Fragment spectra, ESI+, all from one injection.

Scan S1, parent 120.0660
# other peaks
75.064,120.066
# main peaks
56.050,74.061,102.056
Likely formula C4H9NO3 ([M+H]+, ion C4H10NO3+). Retention time: 1.1 min.
Candidates for C4H9NO3 [M+H]+, with the chance of each: threonine, CC(O)C(N)C(=O)O (16%); other (84%)
Assigned peaks: 120.066 precursor; 102.056 C4H8NO2+; 74.061 C3H8NO+; 56.050 C3H6N+

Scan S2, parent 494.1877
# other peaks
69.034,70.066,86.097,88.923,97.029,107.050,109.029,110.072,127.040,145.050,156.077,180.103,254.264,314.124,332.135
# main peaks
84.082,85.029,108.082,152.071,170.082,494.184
Unknown. Retention time: 1.1 min.

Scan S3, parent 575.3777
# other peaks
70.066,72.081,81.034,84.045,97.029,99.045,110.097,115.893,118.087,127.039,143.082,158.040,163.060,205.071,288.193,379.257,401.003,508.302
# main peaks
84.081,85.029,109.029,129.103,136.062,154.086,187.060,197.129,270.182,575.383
Ion formula C26H51N6O8+; adduct and structure open. Another ion of the same compound would help confirm this. Retention time: 1.1 min.
Assigned peaks: 575.383 precursor; 379.257 C16H35N4O6+; 288.193 C13H26N3O4+; 270.182 C11H22N6O2+•; 205.071 C8H13O6+; 197.129 C10H17N2O2+; 187.060 C8H11O5+; 154.086 C8H12NO2+; 143.082 C6H11N2O2+; 136.062 C5H6N5+; 129.103 C6H13N2O+; 127.039 C6H7O3+; 118.087 C5H12NO2+; 110.097 C7H12N+; 109.029 C6H5O2+; 99.045 C5H7O2+; 97.029 C5H5O2+; 85.029 C4H5O2+; 84.081 C5H10N+; 84.045 C4H6NO+; 81.034 C5H5O+; 72.081 C4H10N+; 70.066 C4H8N+

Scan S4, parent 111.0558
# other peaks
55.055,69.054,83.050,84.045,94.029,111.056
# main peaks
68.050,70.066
Ion formula C5H7N2O+; adduct and structure open. Retention time: 1.1 min.
Assigned peaks: 111.056 precursor; 94.029 C5H4NO+; 84.045 C4H6NO+; 68.050 C4H6N+; 55.055 C4H7+

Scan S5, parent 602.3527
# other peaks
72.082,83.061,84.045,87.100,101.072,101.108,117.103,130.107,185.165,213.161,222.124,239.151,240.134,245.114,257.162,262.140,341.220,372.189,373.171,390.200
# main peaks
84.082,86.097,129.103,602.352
Likely formula C26H47N7O9 ([M+H]+, ion C26H48N7O9+). Retention time: 1.1 min.
Candidates for C26H47N7O9 [M+H]+, with the chance of each: CCC(C)C(N)C(=O)NC(C(=O)NC(CCC(N)=O)C(=O)NC(CCCCN)C(=O)NC(CC(=O)O)C(=O)O)C(C)C (in silico) (12%); other (88%)
Assigned peaks: 602.352 precursor; 390.200 C15H28N5O7+; 373.171 C10H25N6O9+; 372.189 C15H26N5O6+; 262.140 C10H20N3O5+; 257.162 C11H21N4O3+; 245.114 C10H17N2O5+; 240.134 C9H16N6O2+•; 222.124 C11H16N3O2+; 213.161 C11H21N2O2+; 185.165 C10H21N2O+; 129.103 C6H13N2O+; 117.103 C5H13N2O+; 101.108 C5H13N2+; 101.072 C4H9N2O+; 86.097 C5H12N+; 84.082 C5H10N+; 84.045 C4H6NO+; 83.061 C4H7N2+; 72.082 C4H10N+

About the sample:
Organism: Cyrtopodium glutiniferum
Acquired on: Q Exactive Plus
Preparation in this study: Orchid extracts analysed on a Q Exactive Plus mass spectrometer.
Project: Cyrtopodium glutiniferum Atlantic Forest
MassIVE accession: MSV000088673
